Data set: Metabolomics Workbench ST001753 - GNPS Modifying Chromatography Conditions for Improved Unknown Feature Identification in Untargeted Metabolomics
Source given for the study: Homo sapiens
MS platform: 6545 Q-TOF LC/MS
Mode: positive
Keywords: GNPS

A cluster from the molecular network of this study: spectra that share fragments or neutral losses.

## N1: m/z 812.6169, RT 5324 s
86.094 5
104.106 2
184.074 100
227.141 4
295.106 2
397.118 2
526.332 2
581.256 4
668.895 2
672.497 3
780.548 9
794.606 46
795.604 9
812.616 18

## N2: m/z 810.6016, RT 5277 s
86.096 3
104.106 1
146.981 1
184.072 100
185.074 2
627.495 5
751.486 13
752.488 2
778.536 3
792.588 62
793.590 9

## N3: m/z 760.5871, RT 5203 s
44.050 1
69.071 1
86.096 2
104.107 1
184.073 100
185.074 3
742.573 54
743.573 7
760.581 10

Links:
N2 to N1: +2.015, +H2
N3 to N2: +50.014, +C4H2

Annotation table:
N1: [M+H]+ of PC 38:3, C46H86NO8P (rule-based lipid annotation).
N2: [M+H]+ of PC 38:4, C46H84NO8P (rule-based lipid annotation).
N3: PC 34:1, C42H82NO8P, [M+H]+; phosphatidylcholine by its class-specific fragments.
